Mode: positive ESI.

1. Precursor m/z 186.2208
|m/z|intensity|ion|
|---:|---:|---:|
|99.0585|9||
|128.1439|6|C8H18N+ (loss of C4H10)|
|130.0023|6||
|130.1587|100|C8H20N+ (loss of C4H8)|
|131.1601|11||
|186.2182|16||
Result: Composition C12H28N+; not identified further. Likely class: Organonitrogen compounds. RT 446 s.

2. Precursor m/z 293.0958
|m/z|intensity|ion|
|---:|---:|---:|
|101.0450|9||
|102.0532|22|C4H8NO2+ (loss of C6H9NO6)|
|104.0784|4||
|114.0513|40||
|132.0638|100|C5H10NO3+ (loss of C5H7NO5)|
|133.0728|7||
|160.0598|40|C6H10NO4+ (*CCN(CC(=O)O)CC(=O)O)|
|293.0984|31|C10H17N2O8+ (precursor)|
Result: Best structure, with high confidence: EDTA, O=C(O)CN(CCN(CC(=O)O)CC(=O)O)CC(=O)O (C10H16N2O8, [M+H]+). Likely class: Carboxylic acids and derivatives. RT 274 s.
Structure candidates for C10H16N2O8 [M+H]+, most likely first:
EDTA, O=C(O)CN(CCN(CC(=O)O)CC(=O)O)CC(=O)O 0.93
something else 0.07

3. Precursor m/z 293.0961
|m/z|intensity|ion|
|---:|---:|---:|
|99.0865|7||
|102.0520|27||
|114.0517|91||
|115.0167|3||
|132.0659|100|C5H10NO3+ (loss of C5H7NO5)|
|133.0642|13|C9H9O+ (loss of CH8N2O7)|
|134.0565|3||
|160.0593|52|C6H10NO4+ (*CCN(CC(=O)O)CC(=O)O)|
|161.0750|5||
|247.0899|6|C9H15N2O6+ (loss of CH2O2)|
|278.1819|6||
|293.0963|52|C10H17N2O8+ (precursor)|
Result: Best structure, with high confidence: EDTA, O=C(O)CN(CCN(CC(=O)O)CC(=O)O)CC(=O)O (C10H16N2O8, [M+H]+). Likely class: Carboxylic acids and derivatives. RT 338 s.
Structure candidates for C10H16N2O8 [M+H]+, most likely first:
EDTA, O=C(O)CN(CCN(CC(=O)O)CC(=O)O)CC(=O)O 0.93
something else 0.07

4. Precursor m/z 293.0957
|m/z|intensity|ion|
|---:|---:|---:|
|96.0408|3||
|102.0526|23||
|104.0683|6||
|114.0492|31||
|132.0648|100|C5H10NO3+ (loss of C5H7NO5)|
|133.0624|6||
|160.0591|60|C6H10NO4+ (*CCN(CC(=O)O)CC(=O)O)|
|161.0623|4||
|293.0994|31|C10H17N2O8+ (precursor)|
Result: Best structure, with high confidence: EDTA, O=C(O)CN(CCN(CC(=O)O)CC(=O)O)CC(=O)O (C10H16N2O8, [M+H]+). Likely class: Carboxylic acids and derivatives. RT 265 s.
Structure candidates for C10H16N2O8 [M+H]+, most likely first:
EDTA, O=C(O)CN(CCN(CC(=O)O)CC(=O)O)CC(=O)O 0.94
something else 0.06

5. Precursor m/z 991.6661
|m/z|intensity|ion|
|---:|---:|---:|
|104.1048|77||
|105.1067|7||
|184.0736|5||
|313.2713|5|C19H37O3+|
|478.3282|16||
|479.3301|7||
|496.3365|100||
|497.3388|46||
|498.3412|10||
|991.6672|81|C48H101N2O14P2+ (precursor)|
Result: Composition C48H101N2O14P2+; not identified further. Likely class: Glycerophospholipids. RT 585 s.

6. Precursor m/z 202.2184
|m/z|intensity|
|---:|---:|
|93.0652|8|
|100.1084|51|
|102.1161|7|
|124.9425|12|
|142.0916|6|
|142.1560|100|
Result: Not annotated. RT 573 s.

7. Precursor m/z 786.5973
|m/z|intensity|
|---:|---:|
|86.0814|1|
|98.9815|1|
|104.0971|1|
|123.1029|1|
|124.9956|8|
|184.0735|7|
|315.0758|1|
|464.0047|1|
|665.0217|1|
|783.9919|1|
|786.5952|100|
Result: Level 3: PC 36:2 | C44H84NO8P | [M+H]+. RT 539 s.

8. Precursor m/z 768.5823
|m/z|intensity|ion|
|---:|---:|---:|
|96.0933|1||
|98.9819|1||
|104.1036|3||
|124.9992|2|C2H6O4P+|
|126.9976|1||
|184.0731|8|C5H15NO4P+|
|330.2818|1||
|465.2408|1||
|597.6356|1||
|625.5208|2|C41H69O4+ (loss of C3H14NO3P)|
|626.5428|3||
|627.5278|7||
|628.5486|1||
|629.5426|3||
|630.6104|1||
|630.7006|1||
|725.5510|2||
|758.5706|3||
|759.5640|3||
|766.5626|8||
|766.7329|1||
|768.5831|100|C44H83NO7P+ (precursor)|
Result: ether phosphatidylcholine; PC O-36:4; C44H82NO7P; [M+H]+. RT 575 s.

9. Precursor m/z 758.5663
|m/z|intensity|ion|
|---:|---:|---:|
|86.0836|2||
|98.0604|2|C5H8NO+|
|110.0666|2||
|120.0818|2||
|124.9876|4||
|143.8395|2||
|184.0720|5|C5H15NO4P+|
|292.1719|2||
|314.2067|2|C13H33NO5P+|
|315.0820|7||
|346.0068|2||
|424.1764|2||
|476.2982|3||
|498.7606|2||
|537.9298|2||
|606.9932|2||
|658.0562|2||
|669.1947|2||
|684.2368|2||
|695.1418|2||
|739.7795|3||
|758.5615|100|C42H81NO8P+ (precursor)|
Result: Fragments are those of a phosphatidylcholine. Mass fits PC 34:2, C42H80NO8P, as [M+H]+. RT 463 s.

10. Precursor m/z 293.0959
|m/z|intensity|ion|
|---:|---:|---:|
|44.9283|3||
|86.0438|6||
|102.0534|20|C4H8NO2+ (loss of C6H9NO6)|
|114.0525|47||
|115.0504|4||
|115.9583|4||
|116.0805|3||
|132.0651|100|C5H10NO3+ (loss of C5H7NO5)|
|133.0653|10|C9H9O+ (loss of CH8N2O7)|
|160.0577|47||
|293.0955|30|C10H17N2O8+ (precursor)|
Result: Best structure, with high confidence: EDTA, O=C(O)CN(CCN(CC(=O)O)CC(=O)O)CC(=O)O (C10H16N2O8, [M+H]+). Likely class: Carboxylic acids and derivatives. RT 288 s.
Structure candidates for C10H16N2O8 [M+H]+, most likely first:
EDTA, O=C(O)CN(CCN(CC(=O)O)CC(=O)O)CC(=O)O 0.94
something else 0.06

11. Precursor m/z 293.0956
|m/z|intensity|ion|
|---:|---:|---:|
|86.0545|8||
|101.0398|6||
|102.0540|34|C4H8NO2+ (loss of C6H9NO6)|
|114.0521|36||
|115.0568|13||
|115.9621|7||
|132.0637|100|C5H10NO3+ (loss of C5H7NO5)|
|133.0632|17|C9H9O+ (loss of CH8N2O7)|
|134.0719|5||
|160.0634|58|C9H8N2O+•|
|161.0594|5||
|245.9431|5||
|247.0847|5||
Result: Best structure, with high confidence: EDTA, O=C(O)CN(CCN(CC(=O)O)CC(=O)O)CC(=O)O (C10H16N2O8, [M+H]+). Likely class: Carboxylic acids and derivatives. RT 375 s.
Structure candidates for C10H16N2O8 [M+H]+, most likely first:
EDTA, O=C(O)CN(CCN(CC(=O)O)CC(=O)O)CC(=O)O 0.94
something else 0.06

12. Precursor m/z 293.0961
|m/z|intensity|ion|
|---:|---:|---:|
|86.0487|4||
|100.0317|5||
|101.0453|16||
|102.0543|13|C4H8NO2+ (loss of C6H9NO6)|
|103.0426|5||
|104.0612|4||
|114.0537|22|C5H8NO2+ (loss of C5H9NO6)|
|132.0664|100|C8H8N2+•|
|133.0651|4||
|160.0578|46||
|264.2192|3||
|293.0948|21|C10H17N2O8+ (precursor)|
Result: Best structure, with high confidence: EDTA, O=C(O)CN(CCN(CC(=O)O)CC(=O)O)CC(=O)O (C10H16N2O8, [M+H]+). RT 323 s.
Structure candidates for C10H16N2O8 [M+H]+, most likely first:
EDTA, O=C(O)CN(CCN(CC(=O)O)CC(=O)O)CC(=O)O 0.94
something else 0.06

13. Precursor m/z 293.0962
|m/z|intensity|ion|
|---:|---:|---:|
|86.0490|5||
|102.0516|23||
|114.0512|39||
|115.0638|9||
|116.0663|5||
|125.0711|5|C6H9N2O+ (loss of C4H8O7)|
|132.0641|100|C5H10NO3+ (loss of C5H7NO5)|
|160.0584|46|C6H10NO4+ (*CCN(CC(=O)O)CC(=O)O)|
|293.0998|25|C10H17N2O8+ (precursor)|
Result: Best structure, with high confidence: EDTA, O=C(O)CN(CCN(CC(=O)O)CC(=O)O)CC(=O)O (C10H16N2O8, [M+H]+). RT 341 s.
Structure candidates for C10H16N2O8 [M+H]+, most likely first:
EDTA, O=C(O)CN(CCN(CC(=O)O)CC(=O)O)CC(=O)O 0.93
something else 0.07

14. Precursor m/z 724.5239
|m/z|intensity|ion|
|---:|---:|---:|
|91.0553|4||
|105.0642|4||
|279.2747|5||
|337.2653|5||
|361.2737|100|C23H37O3+|
|361.4067|3||
|362.2741|19||
|364.2612|38||
|365.2660|9||
|392.2869|4||
|438.2916|5||
|484.2791|7|C25H43NO6P+|
|485.2932|4||
|583.5019|27|C39H67O3+ (loss of C2H8NO4P)|
|584.5062|14||
|585.5153|4||
|586.5023|5||
|666.4763|6||
|721.5807|4||
|724.5226|29|C41H75NO7P+ (precursor)|
Result: Likely formula C41H74NO7P ([M+H]+, ion C41H75NO7P+). Likely class: Glycerophospholipids. RT 617 s.

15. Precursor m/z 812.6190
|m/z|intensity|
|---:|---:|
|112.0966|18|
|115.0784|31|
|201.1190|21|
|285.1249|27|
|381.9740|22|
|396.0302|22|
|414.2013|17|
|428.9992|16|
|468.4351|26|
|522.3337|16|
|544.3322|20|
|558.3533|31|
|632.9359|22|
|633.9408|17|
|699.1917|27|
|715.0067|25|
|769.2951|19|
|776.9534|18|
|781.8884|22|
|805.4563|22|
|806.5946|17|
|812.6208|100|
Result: Unassigned. RT 501 s.

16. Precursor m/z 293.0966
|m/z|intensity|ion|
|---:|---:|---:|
|88.0365|4||
|91.0613|4||
|99.0472|4||
|100.0296|5||
|101.0382|11|C8H5+ (loss of C2H12N2O8)|
|102.0508|18||
|114.0512|54||
|116.0721|4||
|120.0922|5||
|123.0556|7|C6H7N2O+ (loss of C4H10O7)|
|132.0637|100|C5H10NO3+ (loss of C5H7NO5)|
|134.0674|6||
|160.0592|46|C6H10NO4+ (*CCN(CC(=O)O)CC(=O)O)|
|161.0560|9|C5H9N2O4+ (loss of C5H8O4)|
|247.0973|4||
|248.1019|5||
|293.0926|42||
Result: Best structure, with high confidence: EDTA, O=C(O)CN(CCN(CC(=O)O)CC(=O)O)CC(=O)O (C10H16N2O8, [M+H]+). Likely class: Carboxylic acids and derivatives. RT 330 s.
Structure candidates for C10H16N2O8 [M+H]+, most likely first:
EDTA, O=C(O)CN(CCN(CC(=O)O)CC(=O)O)CC(=O)O 0.92
something else 0.08

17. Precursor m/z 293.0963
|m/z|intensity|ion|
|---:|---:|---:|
|86.0510|6||
|88.0329|4||
|101.0417|3||
|102.0541|16|C4H8NO2+ (loss of C6H9NO6)|
|105.0729|4||
|114.0541|26|C5H8NO2+ (loss of C5H9NO6)|
|115.0540|5|C9H7+ (loss of CH10N2O8)|
|117.9570|4||
|129.0543|3||
|132.0656|100|C5H10NO3+ (loss of C5H7NO5)|
|133.0614|7||
|160.0562|28||
|256.0937|4||
|293.0973|24|C10H17N2O8+ (precursor)|
Result: Best structure, with high confidence: EDTA, O=C(O)CN(CCN(CC(=O)O)CC(=O)O)CC(=O)O (C10H16N2O8, [M+H]+). Likely class: Carboxylic acids and derivatives. RT 346 s.
Structure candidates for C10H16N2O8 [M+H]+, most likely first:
EDTA, O=C(O)CN(CCN(CC(=O)O)CC(=O)O)CC(=O)O 0.93
something else 0.07

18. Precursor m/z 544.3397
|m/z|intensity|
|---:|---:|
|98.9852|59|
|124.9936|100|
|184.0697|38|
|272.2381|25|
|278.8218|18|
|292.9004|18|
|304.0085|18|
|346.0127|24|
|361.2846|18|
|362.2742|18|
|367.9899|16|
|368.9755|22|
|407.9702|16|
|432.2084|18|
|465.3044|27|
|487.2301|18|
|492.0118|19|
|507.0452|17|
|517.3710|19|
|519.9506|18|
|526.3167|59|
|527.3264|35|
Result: Not annotated. RT 538 s.

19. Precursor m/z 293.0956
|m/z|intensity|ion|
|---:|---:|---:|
|102.0521|13||
|114.0546|26|C5H8NO2+ (loss of C5H9NO6)|
|132.0627|100||
|133.0719|4||
|160.0591|28|C6H10NO4+ (*CCN(CC(=O)O)CC(=O)O)|
|161.0594|5||
|248.1003|3||
|293.0958|23|C10H17N2O8+ (precursor)|
Result: [M+H]+ of EDTA (C10H16N2O8); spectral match. O=C(O)CN(CCN(CC(=O)O)CC(=O)O)CC(=O)O. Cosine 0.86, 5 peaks. RT 304 s.

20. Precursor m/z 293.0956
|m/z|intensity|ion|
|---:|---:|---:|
|101.0394|8||
|102.0453|22|C8H6+•|
|104.0649|4||
|114.0524|57||
|115.0520|3||
|132.0654|100|C5H10NO3+ (loss of C5H7NO5)|
|133.0671|18||
|134.0780|4||
|160.0626|42|C9H8N2O+•|
|257.8995|3||
|293.0925|22||
Result: Best structure, with high confidence: EDTA, O=C(O)CN(CCN(CC(=O)O)CC(=O)O)CC(=O)O (C10H16N2O8, [M+H]+). Likely class: Carboxylic acids and derivatives. RT 278 s.
Structure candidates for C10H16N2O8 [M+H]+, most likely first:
EDTA, O=C(O)CN(CCN(CC(=O)O)CC(=O)O)CC(=O)O 0.92
something else 0.08

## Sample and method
Sample origin: Homo sapiens
Acquired on: micrOTOF-Q II
Study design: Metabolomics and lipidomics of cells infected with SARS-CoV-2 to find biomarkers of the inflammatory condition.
Method: HPLC-MS, micrOTOF-Q II
Dataset: Study on the metabolomics and lipidomics approach of cells infected by SARS-CoV-2 virus (Brazil)
Keywords: mass spectrometry, metabolomics, lipidomics, SARS-CoV-2
Repository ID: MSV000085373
